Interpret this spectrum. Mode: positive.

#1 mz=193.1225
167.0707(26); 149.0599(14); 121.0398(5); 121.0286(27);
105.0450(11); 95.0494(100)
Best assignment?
C12H17O2+; most likely C12H16O2 as [M+H]+. No structure assigned. (p = 0.95). Retention 29.6 min.
Peak formulas, by exact mass: m/z 95.0494 C6H7O+; m/z 121.0286 C7H5O2+; m/z 149.0599 C9H9O2+

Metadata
MS platform: Orbitrap ID-X
Preparation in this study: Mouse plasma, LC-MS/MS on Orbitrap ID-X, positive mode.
Method: positive mode, Orbitrap ID-X
Run type: pooled QC
Project: Snake Metabolomics bothrops Daboia
Keywords: Snake Metabolomics
